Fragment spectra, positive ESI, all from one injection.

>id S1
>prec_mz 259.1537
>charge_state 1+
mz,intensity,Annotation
107.0859,106,C8H11+
111.0443,967,C6H7O2+
115.0756,46,C6H11O2+
121.1014,193,C9H13+
131.0856,132,C10H11+
143.0704,42,C7H11O3+
149.0961,892,C10H13O+
161.0808,51,C7H13O4+ (C6H10O lost)
177.0909,201,C11H13O2+ (C2H10O3 lost)
181.1222,210,C11H17O2+ (C2H6O3 lost)
195.1015,1000,C11H15O3+ (C2H8O2 lost)
199.1119,41,
227.1276,367,C12H19O4+ (CH4O lost)
Result: The ion is C13H23O5+. Class: Fatty Acyls. Confidence 1.00. Elutes at 7.2 min.

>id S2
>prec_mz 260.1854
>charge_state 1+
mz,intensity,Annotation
57.0343,117,C3H5O+
73.0290,123,C3H5O2+
81.0704,46,C6H9+
91.0547,66,C7H7+
93.0704,89,C7H9+
95.0497,150,C6H7O+
107.0858,99,C8H11+
109.0652,80,C7H9O+
113.0599,184,C6H9O2+
119.0858,69,C9H11+
137.0963,54,C9H13O+
147.1169,313,C11H15+
165.1274,894,C11H17O+ (C2H9NO3 lost)
170.1171,47,C9H16NO2+ (C4H10O2 lost)
179.1432,82,C12H19O+ (CH7NO3 lost)
193.1223,1000,C12H17O2+ (CH9NO2 lost)
197.1540,43,C12H21O2+ (CH5NO2 lost)
200.1068,65,
207.1380,58,C13H19O2+ (2 H2O + NH3 lost)
211.1328,613,C12H19O3+ (CH7NO lost)
216.1205,376,
216.1339,242,
219.1015,45,
225.1484,747,C13H21O3+ (H2O + NH3 lost)
228.0644,40,
228.1018,50,
242.1272,45,
243.1590,162,C13H23O4+ (NH3 lost)
Result: The ion is C13H26NO4+. Confidence 1.00. Elutes at 7.3 min.

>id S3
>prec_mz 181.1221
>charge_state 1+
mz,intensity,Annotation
56.9655,7,
81.0704,12,C6H9+
93.0703,17,C7H9+ (C4H8O2 lost)
95.0860,30,C7H11+ (C4H6O2 lost)
107.0859,50,C8H11+ (C3H6O2 lost)
116.9722,33,
119.0857,6,C9H11+ (C2H6O2 lost)
121.0651,8,
121.1014,40,C9H13+ (C2H4O2 lost)
123.0806,12,C8H11O+ (C3H6O lost)
125.0598,12,C7H9O2+ (C4H8 lost)
135.1169,115,C10H15+ (CH2O2 lost)
137.1325,6,C10H17+ (CO2 lost)
139.0753,22,C8H11O2+ (C3H6 lost)
139.9879,26,
145.1012,24,C11H13+ (2 H2O lost)
153.1275,10,C10H17O+ (CO lost)
163.1117,106,C11H15O+ (H2O lost)
181.1222,1000,C11H17O2+ (precursor)
Result: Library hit: Dihydroactinidiolide; C11H16O2; [M+H]+; O=C1C=C2C(C)(C)CCCC2(C)O1. Belongs to Benzofurans. Elutes at 7.5 min.

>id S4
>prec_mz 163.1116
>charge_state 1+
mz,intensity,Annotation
79.0549,16,C6H7+ (C5H8O lost)
93.0704,31,C7H9+ (C4H6O lost)
105.0339,372,C7H5O+ (C4H10 lost)
105.0702,25,C8H9+ (C3H6O lost)
107.0858,65,C8H11+ (C3H4O lost)
117.0700,31,C9H9+ (C2H6O lost)
119.0859,16,C9H11+ (C2H4O lost)
121.0649,25,C8H9O+ (C3H6 lost)
121.1013,40,C9H13+ (C2H2O lost)
121.9579,26,
135.0805,71,C9H11O+ (C2H4 lost)
135.1169,33,C10H15+ (CO lost)
145.0649,19,
145.1012,48,C11H13+ (H2O lost)
163.1117,1000,C11H15O+ (precursor)
Result: The ion is C11H15O+. Confidence 1.00. Elutes at 7.5 min.

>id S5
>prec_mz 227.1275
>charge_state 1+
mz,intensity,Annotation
67.0549,79,C5H7+
81.0704,87,C6H9+
91.0547,136,C7H7+
93.0703,47,C7H9+
107.0859,168,C8H11+
119.0857,48,C9H11+
121.1013,307,C9H13+
125.0962,218,C8H13O+
131.0856,403,C10H11+ (C2H8O4 lost)
133.1012,149,C10H13+ (C2H6O4 lost)
139.1117,242,
149.0961,371,C10H13O+ (C2H6O3 lost)
153.0910,548,C9H13O2+ (C3H6O2 lost)
167.1066,479,C10H15O2+ (C2H4O2 lost)
177.0909,113,C11H13O2+ (CH6O2 lost)
195.1015,1000,C11H15O3+ (CH4O lost)
213.1120,577,
227.1275,111,C12H19O4+ (precursor)
Result: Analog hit: Methyl jasmonate | CCC=CCC1C(=O)CCC1CC(=O)OC | [M+H]+ | delta +1.9793 | +O -CH2. Likely C12H18O4, observed as [M+H]+. The formula is firmer than the structure. Elutes at 7.4 min.

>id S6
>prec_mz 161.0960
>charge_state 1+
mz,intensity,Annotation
67.0549,27,C5H7+ (C6H6O lost)
79.0549,24,C6H7+ (C5H6O lost)
83.0497,9,C5H7O+ (C6H6 lost)
91.0547,144,C7H7+ (C4H6O lost)
93.0704,25,C7H9+ (C4H4O lost)
95.0495,12,C6H7O+ (C5H6 lost)
105.0339,22,C7H5O+ (C4H8 lost)
105.0702,148,C8H9+ (C3H4O lost)
107.0495,30,C7H7O+ (C4H6 lost)
117.0701,82,C9H9+ (C2H4O lost)
119.0857,188,C9H11+ (C2H2O lost)
119.9573,17,
128.0621,35,C10H8+•
131.0856,25,C10H11+ (CH2O lost)
133.0649,33,C9H9O+ (C2H4 lost)
133.1013,203,C10H13+ (CO lost)
137.9676,9,
143.0856,153,C11H11+ (H2O lost)
146.0726,9,
161.0961,1000,C11H13O+ (precursor)
Result: The ion is C11H13O+. Confidence 1.00. Elutes at 7.5 min.

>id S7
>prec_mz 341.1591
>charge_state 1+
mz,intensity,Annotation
109.0652,124,C7H9O+
151.0752,136,C9H11O2+
161.0961,140,C11H13O+
175.0752,174,C11H11O2+
175.1115,126,C12H15O+
189.0906,234,C12H13O2+
191.1066,130,C12H15O2+
193.0862,121,C11H13O3+
193.1223,124,C12H17O2+
203.1065,271,C13H15O2+
207.1014,257,C12H15O3+
217.0854,146,
217.1224,169,C14H17O2+
220.9466,226,
221.1171,236,C13H17O3+
231.1017,190,C14H15O3+
231.1380,134,C15H19O2+
235.0963,184,C13H15O4+
235.1329,163,C14H19O3+
245.1170,125,C15H17O3+ (C2H8O4 lost)
249.1122,299,C14H17O4+ (C3H8O3 lost)
263.0912,132,C14H15O5+ (C3H10O2 lost)
263.1277,276,C15H19O4+ (C2H6O3 lost)
267.1227,1000,C14H19O5+ (C3H6O2 lost)
273.1485,149,
277.1068,171,C15H17O5+ (C2H8O2 lost)
281.1013,145,
281.1174,153,
281.1380,292,C15H21O5+ (C2H4O2 lost)
291.1227,224,C16H19O5+ (CH6O2 lost)
291.1585,307,
295.1534,175,
309.1329,253,C16H21O6+ (CH4O lost)
323.1276,135,
323.1481,150,
341.1575,178,C17H25O7+ (precursor)
Result: C17H25O7+; most likely C17H24O7 as [M+H]+. No structure assigned. Confidence 0.91. Elutes at 7.3 min.

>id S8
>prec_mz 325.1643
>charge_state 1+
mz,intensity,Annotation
119.0858,247,C9H11+
133.1012,271,C10H13+
149.0960,282,C10H13O+
153.0544,263,C8H9O3+
159.0805,346,C11H11O+
161.0958,247,C11H13O+
163.0751,265,C10H11O2+
167.0703,293,C9H11O3+
173.0957,275,C12H13O+
177.0909,504,C11H13O2+
187.1116,359,C13H15O+
191.1067,312,C12H15O2+
201.1275,264,C14H17O+
205.0859,364,C12H13O3+
205.1222,371,C13H17O2+
207.1017,258,C12H15O3+
215.1064,408,C14H15O2+
219.1015,495,C13H15O3+
219.1382,387,C14H19O2+
229.1222,404,C15H17O2+ (C2H8O4 lost)
233.0809,366,
233.1170,763,C14H17O3+ (C3H8O3 lost)
247.0966,406,C14H15O4+ (C3H10O2 lost)
247.1327,843,C15H19O3+ (C2H6O3 lost)
261.1124,372,C15H17O4+ (C2H8O2 lost)
261.1487,283,C16H21O3+ (CH2O2 + H2O lost)
265.1069,456,C14H17O5+ (C3H8O lost)
265.1433,342,C15H21O4+ (C2H4O2 lost)
275.1273,559,
279.1235,341,C15H19O5+ (C2H6O lost)
279.1579,281,
289.1430,353,
293.1013,326,
293.1382,659,C16H21O5+ (CH4O lost)
307.1530,643,
325.1635,1000,C17H25O6+ (precursor)
Result: The ion is C17H25O6+. Confidence 1.00. Elutes at 7.3 min.

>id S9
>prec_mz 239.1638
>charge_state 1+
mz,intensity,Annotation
57.0342,141,C3H5O+
59.0499,97,C3H7O+
71.0498,45,C4H7O+
81.0705,105,C6H9+
83.0861,44,C6H11+
85.0654,66,C5H9O+
93.0704,106,C7H9+
95.0860,114,C7H11+
105.0339,106,C7H5O+
105.0703,72,C8H9+
107.0858,70,C8H11+
109.0652,62,C7H9O+
109.1015,79,C8H13+
111.0807,60,C7H11O+
119.0857,141,C9H11+
121.1014,245,C9H13+
123.0806,202,C8H11O+
133.1012,123,C10H13+
135.1169,135,C10H15+
147.1170,58,C11H15+ (C3H8O3 lost)
151.1115,45,C10H15O+ (C4H8O2 lost)
161.0961,111,C11H13O+ (C3H10O2 lost)
161.1324,46,C12H17+ (C2H6O3 lost)
163.0754,152,
163.1117,57,C11H15O+ (C3H8O2 lost)
165.0909,62,C10H13O2+ (C4H10O lost)
175.1481,193,C13H19+ (CH2O2 + H2O lost)
179.0706,60,
179.1067,157,C11H15O2+ (C3H8O lost)
193.1223,79,C12H17O2+ (C2H6O lost)
203.1430,44,C14H19O+ (2 H2O lost)
207.1015,103,
211.1692,582,C13H23O2+ (CO lost)
221.1172,74,
221.1535,118,C14H21O2+ (H2O lost)
239.1641,1000,C14H23O3+ (precursor)
Result: The ion is C14H23O3+. Confidence 0.99. Elutes at 7.4 min.

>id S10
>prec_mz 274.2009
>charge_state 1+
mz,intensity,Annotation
95.0859,50,C7H11+
183.1018,60,
197.1537,53,C12H21O2+ (C2H7NO2 lost)
207.1381,46,C13H19O2+ (CH9NO2 lost)
216.2413,452,
225.1483,1000,C13H21O3+ (CH7NO lost)
233.1153,50,
256.2634,40,
Result: C14H28NO4+; most likely C14H24O4 as [M+NH4]+. No structure assigned. Confidence 0.92. Elutes at 7.5 min.

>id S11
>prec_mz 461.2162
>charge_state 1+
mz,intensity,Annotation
135.0806,124,C9H11O+
145.1012,117,C11H13+
220.9502,215,
220.9662,343,
220.9787,148,
220.9880,131,
267.1014,140,C17H15O3+
277.1234,118,
281.1163,111,
295.1692,115,C20H23O2+
323.1278,122,
323.1656,145,C21H23O3+
327.1595,149,C20H23O4+
337.1438,168,
341.1385,126,C20H21O5+
351.1598,119,C22H23O4+
351.1962,117,C23H27O3+
365.1745,121,C23H25O4+ (C2H8O4 lost)
369.1325,140,
369.1698,147,C22H25O5+ (C3H8O3 lost)
383.1499,270,C22H23O6+ (C3H10O2 lost)
383.1851,205,C23H27O5+ (C2H6O3 lost)
397.1655,132,C23H25O6+ (C2H8O2 lost)
397.1997,178,
401.1590,138,
401.1969,121,C23H29O6+ (C2H4O2 lost)
411.1462,120,
411.1811,177,C24H27O6+ (CH6O2 lost)
415.1771,128,C23H27O7+ (C2H6O lost)
415.2115,158,C24H31O6+ (CH2O2 lost)
425.1959,192,C25H29O6+ (2 H2O lost)
429.1539,177,
443.1717,168,
443.2067,462,C25H31O7+ (H2O lost)
443.2416,122,
461.2158,1000,C25H33O8+ (precursor)
Result: The ion is C25H33O8+. Confidence 0.96. Elutes at 7.4 min.

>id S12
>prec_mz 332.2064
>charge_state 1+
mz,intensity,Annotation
115.0392,59,C5H7O3+
129.0546,44,C6H9O3+
137.0961,63,C9H13O+
151.1119,77,C10H15O+
159.1169,56,C12H15+
169.1012,51,C13H13+
169.1222,57,C10H17O2+
187.1118,170,C13H15O+
205.1223,353,C13H17O2+
215.1067,159,C14H15O2+
223.1326,50,C13H19O3+
233.1171,1000,C14H17O3+ (C2H13NO3 lost)
237.1487,57,C14H21O3+ (C2H9NO3 lost)
251.1276,392,C14H19O4+ (C2H11NO2 lost)
265.1434,661,C15H21O4+ (CH9NO2 lost)
283.1541,85,C15H23O5+ (CH7NO lost)
297.1694,88,C16H25O5+ (H2O + NH3 lost)
Result: The ion is C16H30NO6+. Confidence 1.00. Elutes at 7.4 min.

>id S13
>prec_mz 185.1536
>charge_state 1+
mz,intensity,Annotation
55.0550,51,C4H7+
57.0343,679,C3H5O+
67.0549,390,C5H7+
69.0706,258,C5H9+
71.0498,302,C4H7O+
75.0448,70,C3H7O2+
79.0548,61,C6H7+
81.0705,229,C6H9+
83.0498,72,C5H7O+
83.0862,172,C6H11+
84.9603,52,
85.0654,446,C5H9O+
93.0704,255,C7H9+ (C4H12O2 lost)
95.0860,569,C7H11+ (C4H10O2 lost)
97.0653,118,C6H9O+ (C5H12O lost)
97.1017,157,C7H13+ (C4H8O2 lost)
99.0808,62,C6H11O+ (C5H10O lost)
107.0859,308,C8H11+ (C3H10O2 lost)
109.1015,845,C8H13+ (C3H8O2 lost)
111.0807,135,C7H11O+ (C4H10O lost)
111.1171,63,C8H15+ (C3H6O2 lost)
117.9799,74,
121.1014,183,C9H13+ (C2H8O2 lost)
123.1170,171,C9H15+ (C2H6O2 lost)
125.0600,81,
125.0963,135,C8H13O+ (C3H8O lost)
144.1384,107,
149.0958,61,
149.1325,427,C11H17+ (2 H2O lost)
153.0547,56,
153.0909,116,
153.1273,87,C10H17O+ (CH4O lost)
157.1013,84,
167.1068,83,
167.1431,566,C11H19O+ (H2O lost)
185.1536,1000,C11H21O2+ (precursor)
Result: C11H21O2+; most likely C11H20O2 as [M+H]+. No structure assigned. Confidence 0.91. Elutes at 7.4 min.

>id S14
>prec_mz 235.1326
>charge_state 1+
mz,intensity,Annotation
93.0703,61,C7H9+
97.0653,70,C6H9O+
105.0703,53,C8H9+
107.0859,49,C8H11+
119.0859,98,C9H11+
123.0806,52,C8H11O+
131.0856,55,C10H11+
133.0649,58,C9H9O+
133.1013,124,C10H13+
135.0805,62,C9H11O+
135.1169,54,C10H15+
137.0597,63,C8H9O2+ (C6H10O lost)
147.0804,108,C10H11O+ (C4H8O2 lost)
147.1169,84,C11H15+ (C3H4O3 lost)
151.0752,79,C9H11O2+ (C5H8O lost)
157.1013,67,C12H13+ (C2H6O3 lost)
161.0597,51,C10H9O2+ (C4H10O lost)
161.0960,114,C11H13O+ (C3H6O2 lost)
161.1325,93,C12H17+ (C2H2O3 lost)
171.1169,102,C13H15+ (CH2O2 + H2O lost)
175.0754,217,C11H11O2+ (C3H8O lost)
175.1117,220,C12H15O+ (C2H4O2 lost)
175.1481,47,
189.0910,76,C12H13O2+ (C2H6O lost)
189.1274,209,C13H17O+ (CH2O2 lost)
193.1224,52,C12H17O2+ (C2H2O lost)
199.1118,53,C14H15O+ (2 H2O lost)
203.0706,76,
203.1067,119,C13H15O2+ (CH4O lost)
207.1014,50,C12H15O3+ (C2H4 lost)
207.1380,178,C13H19O2+ (CO lost)
217.0863,59,
217.1223,253,C14H17O2+ (H2O lost)
217.1588,49,
217.8806,105,
235.1328,1000,C14H19O3+ (precursor)
Result: The ion is C14H19O3+. Confidence 1.00. Elutes at 7.5 min.

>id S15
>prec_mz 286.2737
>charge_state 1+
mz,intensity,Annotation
57.0706,43,C4H9+
71.0862,42,C5H11+
86.0606,218,C4H8NO+
100.0761,63,C5H10NO+
104.0710,55,C4H10NO2+
111.0807,87,C7H11O+
268.2632,1000,C17H34NO+ (H2O lost)
286.2737,858,C17H36NO2+ (precursor)
Result: C17H36NO2+; most likely C17H35NO2 as [M+H]+. No structure assigned. Confidence 0.89. Elutes at 7.4 min.

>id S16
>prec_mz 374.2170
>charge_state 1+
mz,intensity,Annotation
101.0601,65,C5H9O2+
107.0495,203,C7H7O+
109.0652,67,C7H9O+
111.0443,84,C6H7O2+
115.0391,85,C5H7O3+
135.0441,67,C8H7O2+
153.0547,168,C8H9O3+
167.0703,753,C9H11O3+
177.0909,432,C11H13O2+
195.1013,101,C11H15O3+
205.0856,68,C12H13O3+
209.1174,255,C12H17O3+
215.1067,79,
217.8990,496,
219.1022,76,
229.1222,175,C15H17O2+
233.1169,76,
237.1123,71,
247.1328,216,C15H19O3+
257.1173,107,C16H17O3+
261.1487,344,C16H21O3+
265.1067,116,
275.1276,492,C16H19O4+ (C2H13NO3 lost)
279.1229,75,C15H19O5+ (C3H13NO2 lost)
289.1429,235,
293.1016,92,
293.1376,125,
297.1330,79,C15H21O6+ (C3H11NO lost)
307.1538,1000,C17H23O5+ (CH9NO2 lost)
311.1481,72,
325.1289,171,
325.1642,172,C17H25O6+ (CH7NO lost)
333.1309,106,
339.1435,110,
339.1796,325,
357.1530,74,
Result: C18H32NO7+; most likely C18H28O7 as [M+NH4]+. No structure assigned. Confidence 0.98. Elutes at 7.3 min.

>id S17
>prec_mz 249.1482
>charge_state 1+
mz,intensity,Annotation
81.0705,44,C6H9+
83.0496,35,C5H7O+
93.0702,36,C7H9+
95.0496,115,C6H7O+
105.0702,39,C8H9+
107.0858,53,C8H11+
111.0444,154,C6H7O2+
119.0856,70,C9H11+
131.0854,77,C10H11+
133.1012,61,C10H13+
137.0595,47,C8H9O2+
143.0856,57,C11H11+
145.1012,67,C11H13+
147.0804,68,C10H11O+
147.1169,102,C11H15+
149.0961,110,C10H13O+
161.0962,96,C11H13O+ (C4H8O2 lost)
161.1325,36,C12H17+ (C3H4O3 lost)
171.1168,66,C13H15+ (C2H6O3 lost)
175.0750,70,C11H11O2+ (C4H10O lost)
175.1118,72,C12H15O+ (C3H6O2 lost)
189.0549,42,
189.0910,182,C12H13O2+ (C3H8O lost)
189.1274,149,C13H17O+ (C2H4O2 lost)
191.1066,38,C12H15O2+ (C3H6O lost)
203.1067,78,C13H15O2+ (C2H6O lost)
203.1430,90,C14H19O+ (CH2O2 lost)
207.1021,43,C12H15O3+ (C3H6 lost)
207.1379,316,C13H19O2+ (C2H2O lost)
217.0858,90,
217.1225,51,C14H17O2+ (CH4O lost)
220.9469,63,
221.1171,65,C13H17O3+ (C2H4 lost)
231.1019,85,
231.1380,181,C15H19O2+ (H2O lost)
249.1478,1000,C15H21O3+ (precursor)
Result: The ion is C15H21O3+. Confidence 1.00. Elutes at 7.2 min.

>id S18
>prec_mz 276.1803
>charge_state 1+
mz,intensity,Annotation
107.0859,41,C8H11+
111.0443,547,C6H7O2+
121.1014,61,C9H13+
131.0857,44,C10H11+
149.0961,453,C10H13O+
161.0810,44,C7H13O4+
167.9938,81,
177.0909,132,C11H13O2+ (C2H13NO3 lost)
181.1222,198,C11H17O2+ (C2H9NO3 lost)
195.1015,1000,C11H15O3+ (C2H11NO2 lost)
219.8092,82,
227.1276,969,C12H19O4+ (CH7NO lost)
244.0965,56,
259.1540,154,C13H23O5+ (NH3 lost)
Result: The ion is C13H26NO5+. Class: Fatty Acyls. Confidence 1.00. Elutes at 7.2 min.

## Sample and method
Organism listed for the study: Synechococcus and Environmental
MS platform: Q-Exactive HF
Study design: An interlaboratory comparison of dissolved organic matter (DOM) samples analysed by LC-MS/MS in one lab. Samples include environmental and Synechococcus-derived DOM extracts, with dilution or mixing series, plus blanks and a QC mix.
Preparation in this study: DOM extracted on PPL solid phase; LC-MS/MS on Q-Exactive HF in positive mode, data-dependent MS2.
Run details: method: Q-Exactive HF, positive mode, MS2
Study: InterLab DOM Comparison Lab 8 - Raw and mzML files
